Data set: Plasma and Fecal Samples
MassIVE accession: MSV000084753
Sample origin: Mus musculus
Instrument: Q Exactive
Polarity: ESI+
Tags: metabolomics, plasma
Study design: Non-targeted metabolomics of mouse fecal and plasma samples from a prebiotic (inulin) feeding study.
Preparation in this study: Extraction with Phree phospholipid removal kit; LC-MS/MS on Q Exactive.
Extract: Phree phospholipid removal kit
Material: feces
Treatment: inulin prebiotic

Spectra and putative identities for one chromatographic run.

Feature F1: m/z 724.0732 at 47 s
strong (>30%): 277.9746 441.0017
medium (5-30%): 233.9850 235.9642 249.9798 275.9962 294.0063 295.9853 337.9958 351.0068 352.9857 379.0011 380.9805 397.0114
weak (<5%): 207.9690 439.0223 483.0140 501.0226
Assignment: No annotation.

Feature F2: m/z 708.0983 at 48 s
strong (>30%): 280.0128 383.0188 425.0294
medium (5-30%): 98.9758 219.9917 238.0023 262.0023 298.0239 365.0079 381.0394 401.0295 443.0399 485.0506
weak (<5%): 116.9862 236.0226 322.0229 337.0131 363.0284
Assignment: Not annotated.

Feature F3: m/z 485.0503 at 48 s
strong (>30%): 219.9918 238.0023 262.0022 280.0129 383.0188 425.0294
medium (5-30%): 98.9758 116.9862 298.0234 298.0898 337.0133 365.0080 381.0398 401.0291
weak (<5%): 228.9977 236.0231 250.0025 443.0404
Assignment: Unknown.

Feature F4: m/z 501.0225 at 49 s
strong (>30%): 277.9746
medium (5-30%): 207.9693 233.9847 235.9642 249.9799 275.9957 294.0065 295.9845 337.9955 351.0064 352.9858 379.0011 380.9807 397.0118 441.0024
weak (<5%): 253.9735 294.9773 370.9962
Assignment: No annotation.

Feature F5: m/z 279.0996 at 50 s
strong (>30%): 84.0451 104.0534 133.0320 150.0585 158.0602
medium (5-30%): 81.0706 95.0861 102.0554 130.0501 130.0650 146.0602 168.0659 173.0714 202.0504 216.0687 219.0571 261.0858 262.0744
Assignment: Tentative: gamma-Glutamylmethionine (C10H18N2O5S, [M+H]+), CSCCC(NC(=O)CCC(N)C(=O)O)C(=O)O, or a close isomer. (Carboxylic acids and derivatives).
Fragment ions: m/z 84.0451 C4H6NO+ | m/z 102.0554 C4H8NO2+ | m/z 104.0534 C4H10NS+ | m/z 130.0501 C5H8NO3+ | m/z 133.0320 C5H9O2S+ | m/z 150.0585 C5H12NO2S+ | m/z 168.0659 C8H10NO3+ | m/z 216.0687 C9H14NO3S+ | m/z 262.0744 C10H16NO5S+

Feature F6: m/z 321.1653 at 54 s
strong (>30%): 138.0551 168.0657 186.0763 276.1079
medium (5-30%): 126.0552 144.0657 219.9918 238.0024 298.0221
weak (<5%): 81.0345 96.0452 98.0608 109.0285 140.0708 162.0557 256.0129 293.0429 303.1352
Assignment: The ion is C13H25N2O7+. Likely class: Organooxygen compounds. (p = 1.00).
Fragment ions: m/z 98.0608 C5H8NO+ | m/z 126.0552 C6H8NO2+ | m/z 138.0551 C7H8NO2+ | m/z 144.0657 C6H10NO3+ | m/z 168.0657 C8H10NO3+ | m/z 186.0763 C8H12NO4+ | m/z 276.1079 C11H18NO7+

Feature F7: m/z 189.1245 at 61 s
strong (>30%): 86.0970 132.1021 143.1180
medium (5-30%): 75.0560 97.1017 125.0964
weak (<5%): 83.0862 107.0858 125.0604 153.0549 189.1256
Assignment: Ion C8H17N2O3+, likely [M+H]+ of C8H16N2O3; structure open. Likely class: Carboxylic acids and derivatives. (p = 0.96).
Ranked candidates for C8H16N2O3 [M+H]+: Gly-Ile, CCC(C)C(NC(=O)CN)C(=O)O: 0.15 | Gly-Leu, CC(C)CC(NC(=O)CN)C(=O)O: 0.12 | none of these: 0.73
Fragment ions: m/z 75.0560 C2H7N2O+ | m/z 86.0970 C5H12N+ | m/z 97.1017 C7H13+ | m/z 132.1021 C6H14NO2+ | m/z 143.1180 C7H15N2O+ | m/z 189.1256 precursor

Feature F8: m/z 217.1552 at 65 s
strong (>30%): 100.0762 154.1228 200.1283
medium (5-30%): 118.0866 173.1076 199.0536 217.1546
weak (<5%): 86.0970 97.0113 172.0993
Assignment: Ion C10H21N2O3+, likely [M+H]+ of C10H20N2O3; structure open. Likely class: Carboxylic acids and derivatives. (p = 0.97).
Ranked candidates for C10H20N2O3 [M+H]+: 2-(5-aminopentanoylamino)-3-methylbutanoic acid, CC(C)C(NC(=O)CCCCN)C(=O)O: 0.15 | none of these: 0.85
Fragment ions: m/z 100.0762 C5H10NO+ | m/z 118.0866 C5H12NO2+ | m/z 154.1228 C9H16NO+ | m/z 200.1283 C10H18NO3+ | m/z 217.1546 precursor

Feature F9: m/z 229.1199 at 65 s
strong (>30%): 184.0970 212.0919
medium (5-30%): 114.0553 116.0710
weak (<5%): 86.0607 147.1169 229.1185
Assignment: Ion C10H17N2O4+, likely [M+H]+ of C10H16N2O4; structure open. Likely class: Carboxylic acids and derivatives. (p = 0.97).
Ranked candidates for C10H16N2O4 [M+H]+: NC(=O)CCCC(=O)N1CCCC1C(=O)O (in silico): 0.21 | none of these: 0.79
Fragment ions: m/z 86.0607 C4H8NO+ | m/z 114.0553 C5H8NO2+ | m/z 116.0710 C5H10NO2+ | m/z 184.0970 C9H14NO3+ | m/z 212.0919 C10H14NO4+ | m/z 229.1185 precursor

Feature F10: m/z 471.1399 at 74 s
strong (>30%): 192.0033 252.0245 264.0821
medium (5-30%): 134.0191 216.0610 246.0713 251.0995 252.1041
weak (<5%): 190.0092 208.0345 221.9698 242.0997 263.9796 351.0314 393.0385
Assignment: No annotation.

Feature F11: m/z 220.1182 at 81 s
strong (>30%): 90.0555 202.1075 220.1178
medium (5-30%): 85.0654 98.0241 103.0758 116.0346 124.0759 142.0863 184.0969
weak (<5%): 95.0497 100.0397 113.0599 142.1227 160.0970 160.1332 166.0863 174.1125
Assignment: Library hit: pantothenic acid; C9H17NO5; [M+H]+; CC(C)(CO)C(O)C(=O)NCCC(=O)O. (Organic oxygen compounds / Organooxygen compounds).
Fragment ions: m/z 85.0654 C5H9O+ | m/z 90.0555 C3H8NO2+ | m/z 95.0497 C6H7O+ | m/z 98.0241 C4H4NO2+ | m/z 100.0397 C4H6NO2+ | m/z 103.0758 C5H11O2+ (piece *C(O)C(C)(C)CO) | m/z 113.0599 C6H9O2+ | m/z 116.0346 C4H6NO3+ (piece *C(=O)NCCC(=O)O) | m/z 124.0759 C7H10NO+ | m/z 142.0863 C7H12NO2+ | m/z 160.0970 C7H14NO3+ (piece *CNC(=O)C(O)C(C)(C)CO) | m/z 166.0863 C9H12NO2+ | m/z 174.1125 C8H16NO3+ | m/z 184.0969 C9H14NO3+ | m/z 202.1075 C9H16NO4+ | m/z 220.1178 precursor

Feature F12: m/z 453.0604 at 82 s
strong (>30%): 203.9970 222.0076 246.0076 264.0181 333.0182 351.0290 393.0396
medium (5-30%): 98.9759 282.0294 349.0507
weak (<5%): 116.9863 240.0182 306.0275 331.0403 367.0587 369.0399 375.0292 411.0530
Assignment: Not annotated.

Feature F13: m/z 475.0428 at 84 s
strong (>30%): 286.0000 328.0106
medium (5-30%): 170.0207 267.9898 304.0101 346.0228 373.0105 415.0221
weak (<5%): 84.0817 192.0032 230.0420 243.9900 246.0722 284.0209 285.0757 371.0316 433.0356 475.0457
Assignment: Unassigned.

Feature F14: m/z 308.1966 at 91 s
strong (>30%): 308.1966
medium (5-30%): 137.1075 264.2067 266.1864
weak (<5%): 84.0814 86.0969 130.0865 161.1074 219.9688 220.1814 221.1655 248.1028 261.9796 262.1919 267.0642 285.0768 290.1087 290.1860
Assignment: Ion C16H26N3O3+, likely [M+H]+ of C16H25N3O3; structure open. Likely class: Carboxylic acids and derivatives. (p = 0.90).
Ranked candidates for C16H25N3O3 [M+H]+: CC(=O)NC(CCCCNCCCc1cccnc1)C(=O)O (in silico): 0.15 | CC(=O)NC(CCCCN=c1cc(C)n(C)c(C)c1)C(=O)O (in silico): 0.03 | none of these: 0.82
Fragment ions: m/z 84.0814 C5H10N+ | m/z 86.0969 C5H12N+ | m/z 130.0865 C6H12NO2+ | m/z 137.1075 C8H13N2+ | m/z 161.1074 C10H13N2+ | m/z 220.1814 C13H22N3+ | m/z 221.1655 C13H21N2O+ | m/z 262.1919 C15H24N3O+ | m/z 264.2067 C15H26N3O+ | m/z 266.1864 C14H24N3O2+ | m/z 290.1860 C16H24N3O2+ | m/z 308.1966 precursor

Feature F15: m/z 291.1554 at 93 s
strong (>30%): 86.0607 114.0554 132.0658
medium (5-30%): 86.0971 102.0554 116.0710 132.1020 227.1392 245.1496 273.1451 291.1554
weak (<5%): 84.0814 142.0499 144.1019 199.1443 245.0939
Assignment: Ion C12H23N2O6+, likely [M+H]+ of C12H22N2O6; structure open. Likely class: Carboxylic acids and derivatives. (p = 1.00).
Ranked candidates for C12H22N2O6 [M+H]+: CCC(C)C(NC(=O)CNC(C(=O)O)C(C)O)C(=O)O (in silico): 0.07 | CC(C)CC(NC(=O)CNC(C(=O)O)C(C)O)C(=O)O (in silico): 0.06 | none of these: 0.87
Fragment ions: m/z 84.0814 C5H10N+ | m/z 86.0607 C4H8NO+ | m/z 86.0971 C5H12N+ | m/z 102.0554 C4H8NO2+ | m/z 114.0554 C5H8NO2+ | m/z 116.0710 C5H10NO2+ | m/z 132.0658 C5H10NO3+ | m/z 132.1020 C6H14NO2+ | m/z 142.0499 C6H8NO3+ | m/z 199.1443 C10H19N2O2+ | m/z 227.1392 C11H19N2O3+ | m/z 245.1496 C11H21N2O4+ | m/z 273.1451 C12H21N2O5+ | m/z 291.1554 precursor

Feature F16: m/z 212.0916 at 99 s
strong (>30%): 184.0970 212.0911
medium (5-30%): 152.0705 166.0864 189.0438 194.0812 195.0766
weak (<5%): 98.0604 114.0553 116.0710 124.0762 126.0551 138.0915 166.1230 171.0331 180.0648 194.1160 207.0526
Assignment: Ion C10H14NO4+, likely [M+H]+ of C10H13NO4; structure open. (p = 0.90).
Fragment ions: m/z 114.0553 C5H8NO2+ | m/z 126.0551 C6H8NO2+ | m/z 138.0915 C8H12NO+ | m/z 152.0705 C8H10NO2+ | m/z 166.0864 C9H12NO2+ | m/z 184.0970 C9H14NO3+ | m/z 194.0812 C10H12NO3+ | m/z 212.0911 precursor

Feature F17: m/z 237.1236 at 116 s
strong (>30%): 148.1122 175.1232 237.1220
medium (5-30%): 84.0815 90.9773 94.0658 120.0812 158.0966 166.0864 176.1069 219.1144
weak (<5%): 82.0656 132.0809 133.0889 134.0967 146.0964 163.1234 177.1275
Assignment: No confident match or formula.

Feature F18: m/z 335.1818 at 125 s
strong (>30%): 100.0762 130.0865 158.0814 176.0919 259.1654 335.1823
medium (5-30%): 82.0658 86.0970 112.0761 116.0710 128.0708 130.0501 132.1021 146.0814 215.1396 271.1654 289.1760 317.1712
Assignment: Ion C14H27N2O7+, likely [M+H]+ of C14H26N2O7; structure open. Likely class: Carboxylic acids and derivatives. (p = 0.98).
Fragment ions: m/z 82.0658 C5H8N+ | m/z 86.0970 C5H12N+ | m/z 100.0762 C5H10NO+ | m/z 112.0761 C6H10NO+ | m/z 116.0710 C5H10NO2+ | m/z 128.0708 C6H10NO2+ | m/z 130.0501 C5H8NO3+ | m/z 130.0865 C6H12NO2+ | m/z 132.1021 C6H14NO2+ | m/z 146.0814 C6H12NO3+ | m/z 158.0814 C7H12NO3+ | m/z 176.0919 C7H14NO4+ | m/z 215.1396 C10H19N2O3+ | m/z 259.1654 C12H23N2O4+ | m/z 271.1654 C13H23N2O4+ | m/z 289.1760 C13H25N2O5+ | m/z 317.1712 C14H25N2O6+ | m/z 335.1823 precursor

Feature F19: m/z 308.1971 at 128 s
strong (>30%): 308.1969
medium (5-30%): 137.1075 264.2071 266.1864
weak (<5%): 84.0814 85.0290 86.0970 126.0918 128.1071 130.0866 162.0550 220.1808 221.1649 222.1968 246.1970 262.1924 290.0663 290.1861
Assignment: Ion C16H26N3O3+, likely [M+H]+ of C16H25N3O3; structure open. Likely class: Carboxylic acids and derivatives. (p = 0.94).
Ranked candidates for C16H25N3O3 [M+H]+: CC(=O)NC(CCCCNCCCc1cccnc1)C(=O)O (in silico): 0.15 | CC(=O)NC(CCCCN=c1cc(C)n(C)c(C)c1)C(=O)O (in silico): 0.03 | none of these: 0.82
Fragment ions: m/z 84.0814 C5H10N+ | m/z 85.0290 C4H5O2+ | m/z 86.0970 C5H12N+ | m/z 126.0918 C7H12NO+ | m/z 128.1071 C7H14NO+ | m/z 130.0866 C6H12NO2+ | m/z 137.1075 C8H13N2+ | m/z 162.0550 C9H8NO2+ | m/z 220.1808 C13H22N3+ | m/z 221.1649 C13H21N2O+ | m/z 222.1968 C13H24N3+ | m/z 246.1970 C15H24N3+ | m/z 262.1924 C15H24N3O+ | m/z 264.2071 C15H26N3O+ | m/z 266.1864 C14H24N3O2+ | m/z 290.1861 C16H24N3O2+ | m/z 308.1969 precursor

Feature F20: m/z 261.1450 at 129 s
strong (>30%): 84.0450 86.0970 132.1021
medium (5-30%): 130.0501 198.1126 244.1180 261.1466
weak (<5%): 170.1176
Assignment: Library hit: gamma-Glutamylleucine; C11H20N2O5; [M+H]+; CC(C)CC(NC(=O)CCC(N)C(=O)O)C(=O)O. Regioisomers cannot be ruled out by MS2. Compound class: Organic acids and derivatives / Carboxylic acids and derivatives.
Fragment ions: m/z 84.0450 C4H6NO+ | m/z 86.0970 C5H12N+ | m/z 130.0501 C5H8NO3+ | m/z 132.1021 C6H14NO2+ | m/z 170.1176 C9H16NO2+ | m/z 198.1126 C10H16NO3+ | m/z 244.1180 C11H18NO5+ | m/z 261.1466 precursor

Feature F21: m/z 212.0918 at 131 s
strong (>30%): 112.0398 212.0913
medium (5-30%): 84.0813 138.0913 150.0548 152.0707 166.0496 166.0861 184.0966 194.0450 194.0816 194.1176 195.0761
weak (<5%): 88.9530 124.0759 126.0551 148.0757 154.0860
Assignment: Ion C10H14NO4+, likely [M+H]+ of C10H13NO4; structure open. (p = 0.72).
Fragment ions: m/z 84.0813 C5H10N+ | m/z 112.0398 C5H6NO2+ | m/z 124.0759 C7H10NO+ | m/z 126.0551 C6H8NO2+ | m/z 138.0913 C8H12NO+ | m/z 148.0757 C9H10NO+ | m/z 150.0548 C8H8NO2+ | m/z 152.0707 C8H10NO2+ | m/z 154.0860 C8H12NO2+ | m/z 166.0496 C8H8NO3+ | m/z 166.0861 C9H12NO2+ | m/z 184.0966 C9H14NO3+ | m/z 194.0816 C10H12NO3+ | m/z 212.0913 precursor

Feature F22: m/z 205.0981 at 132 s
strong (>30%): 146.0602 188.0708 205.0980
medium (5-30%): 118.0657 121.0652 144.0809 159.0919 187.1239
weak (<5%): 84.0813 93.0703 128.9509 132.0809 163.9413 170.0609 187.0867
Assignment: Neutral formula C11H12N2O2 ([M+H]+); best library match Tryptophan, SMILES c1cccc2[nH]cc(CC(N)C(=O)O)c12. The spectrum does not separate it from O=C(O)CNCc1c[nH]c2ccccc12. Belongs to Organoheterocyclic compounds / Indoles and derivatives.
Fragment ions: m/z 118.0657 C8H8N+ | m/z 132.0809 C9H10N+ | m/z 144.0809 C10H10N+ | m/z 146.0602 C9H8NO+ | m/z 159.0919 C10H11N2+ | m/z 170.0609 C11H8NO+ | m/z 188.0708 C11H10NO2+ | m/z 205.0980 precursor

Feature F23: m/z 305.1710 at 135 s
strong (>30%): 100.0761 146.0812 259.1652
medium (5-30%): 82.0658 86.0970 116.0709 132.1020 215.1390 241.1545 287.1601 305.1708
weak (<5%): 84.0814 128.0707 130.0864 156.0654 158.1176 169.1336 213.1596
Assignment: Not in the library, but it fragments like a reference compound (CC(NC(C(=O)O)C(C)O)C(=O)O) offset by +113.0841 = +C6H11NO. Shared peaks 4, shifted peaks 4. Likely C13H24N2O6, observed as [M+H]+. The scaffold is a hypothesis.
Fragment ions: m/z 82.0658 C5H8N+ | m/z 84.0814 C5H10N+ | m/z 100.0761 C5H10NO+ | m/z 128.0707 C6H10NO2+ | m/z 146.0812 C6H12NO3+ | m/z 156.0654 C7H10NO3+ | m/z 169.1336 C9H17N2O+ | m/z 213.1596 C11H21N2O2+ | m/z 215.1390 C10H19N2O3+ | m/z 241.1545 C12H21N2O3+ | m/z 259.1652 C12H23N2O4+ | m/z 287.1601 C13H23N2O5+ | m/z 305.1708 precursor

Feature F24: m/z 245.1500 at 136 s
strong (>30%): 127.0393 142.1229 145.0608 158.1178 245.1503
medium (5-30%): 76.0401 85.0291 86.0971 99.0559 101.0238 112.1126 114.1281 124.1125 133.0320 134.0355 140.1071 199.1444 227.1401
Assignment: Ion C11H21N2O4+, likely [M+H]+ of C11H20N2O4; structure open. Likely class: Carboxylic acids and derivatives. (p = 0.88).
Fragment ions: m/z 76.0401 C2H6NO2+ | m/z 85.0291 C4H5O2+ | m/z 86.0971 C5H12N+ | m/z 99.0559 C4H7N2O+ | m/z 101.0238 C4H5O3+ | m/z 112.1126 C7H14N+ | m/z 114.1281 C7H16N+ | m/z 124.1125 C8H14N+ | m/z 127.0393 C6H7O3+ | m/z 140.1071 C8H14NO+ | m/z 142.1229 C8H16NO+ | m/z 145.0608 C5H9N2O3+ | m/z 158.1178 C8H16NO2+ | m/z 199.1444 C10H19N2O2+ | m/z 227.1401 C11H19N2O3+ | m/z 245.1503 precursor

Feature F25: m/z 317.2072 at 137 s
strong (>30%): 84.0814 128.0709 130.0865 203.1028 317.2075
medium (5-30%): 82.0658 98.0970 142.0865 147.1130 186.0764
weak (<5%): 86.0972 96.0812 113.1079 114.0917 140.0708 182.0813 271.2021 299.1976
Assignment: Ion C15H29N2O5+, likely [M+H]+ of C15H28N2O5; structure open. Likely class: Carboxylic acids and derivatives. (p = 0.87).
Fragment ions: m/z 82.0658 C5H8N+ | m/z 84.0814 C5H10N+ | m/z 98.0970 C6H12N+ | m/z 128.0709 C6H10NO2+ | m/z 130.0865 C6H12NO2+ | m/z 142.0865 C7H12NO2+ | m/z 147.1130 C6H15N2O2+ | m/z 186.0764 C8H12NO4+ | m/z 203.1028 C8H15N2O4+ | m/z 271.2021 C14H27N2O3+ | m/z 317.2075 precursor

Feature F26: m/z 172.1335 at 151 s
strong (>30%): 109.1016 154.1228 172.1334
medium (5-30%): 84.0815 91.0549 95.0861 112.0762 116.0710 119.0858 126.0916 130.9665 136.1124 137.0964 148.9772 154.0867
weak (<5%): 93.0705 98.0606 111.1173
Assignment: The ion is C9H18NO2+. (p = 1.00).
Fragment ions: m/z 84.0815 C5H10N+ | m/z 91.0549 C7H7+ | m/z 93.0705 C7H9+ | m/z 95.0861 C7H11+ | m/z 98.0606 C5H8NO+ | m/z 109.1016 C8H13+ | m/z 111.1173 C8H15+ | m/z 112.0762 C6H10NO+ | m/z 116.0710 C5H10NO2+ | m/z 119.0858 C9H11+ | m/z 126.0916 C7H12NO+ | m/z 136.1124 C9H14N+ | m/z 137.0964 C9H13O+ | m/z 154.1228 C9H16NO+ | m/z 172.1334 precursor

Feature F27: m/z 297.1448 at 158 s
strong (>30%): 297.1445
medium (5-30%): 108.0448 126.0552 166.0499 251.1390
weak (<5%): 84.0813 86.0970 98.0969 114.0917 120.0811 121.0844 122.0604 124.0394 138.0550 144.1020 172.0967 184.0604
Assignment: Ion C14H21N2O5+, likely [M+H]+ of C14H20N2O5; structure open. Likely class: Carboxylic acids and derivatives. (p = 0.95).
Fragment ions: m/z 84.0813 C5H10N+ | m/z 86.0970 C5H12N+ | m/z 108.0448 C6H6NO+ | m/z 114.0917 C6H12NO+ | m/z 120.0811 C8H10N+ | m/z 122.0604 C7H8NO+ | m/z 124.0394 C6H6NO2+ | m/z 126.0552 C6H8NO2+ | m/z 138.0550 C7H8NO2+ | m/z 144.1020 C7H14NO2+ | m/z 166.0499 C8H8NO3+ | m/z 184.0604 C8H10NO4+ | m/z 251.1390 C13H19N2O3+ | m/z 297.1445 precursor

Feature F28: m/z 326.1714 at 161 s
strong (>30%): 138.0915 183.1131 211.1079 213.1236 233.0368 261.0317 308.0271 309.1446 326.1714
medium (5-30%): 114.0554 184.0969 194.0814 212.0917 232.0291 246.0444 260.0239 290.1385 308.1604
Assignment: Ion C15H24N3O5+, likely [M+H]+ of C15H23N3O5; structure open. (p = 0.95).
Fragment ions: m/z 114.0554 C5H8NO2+ | m/z 138.0915 C8H12NO+ | m/z 183.1131 C9H15N2O2+ | m/z 184.0969 C9H14NO3+ | m/z 194.0814 C10H12NO3+ | m/z 211.1079 C10H15N2O3+ | m/z 212.0917 C10H14NO4+ | m/z 213.1236 C10H17N2O3+ | m/z 308.1604 C15H22N3O4+ | m/z 309.1446 C15H21N2O5+ | m/z 326.1714 precursor

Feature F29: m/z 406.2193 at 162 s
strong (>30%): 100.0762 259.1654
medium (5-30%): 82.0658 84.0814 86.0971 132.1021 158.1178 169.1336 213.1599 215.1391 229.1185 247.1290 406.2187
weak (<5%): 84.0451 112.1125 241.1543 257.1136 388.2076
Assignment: Ion C17H32N3O8+, likely [M+H]+ of C17H31N3O8; structure open. (p = 0.92).
Fragment ions: m/z 82.0658 C5H8N+ | m/z 84.0451 C4H6NO+ | m/z 84.0814 C5H10N+ | m/z 86.0971 C5H12N+ | m/z 100.0762 C5H10NO+ | m/z 132.1021 C6H14NO2+ | m/z 158.1178 C8H16NO2+ | m/z 169.1336 C9H17N2O+ | m/z 213.1599 C11H21N2O2+ | m/z 215.1391 C10H19N2O3+ | m/z 229.1185 C10H17N2O4+ | m/z 241.1543 C12H21N2O3+ | m/z 247.1290 C10H19N2O5+ | m/z 257.1136 C11H17N2O5+ | m/z 259.1654 C12H23N2O4+ | m/z 388.2076 C17H30N3O7+ | m/z 406.2187 precursor
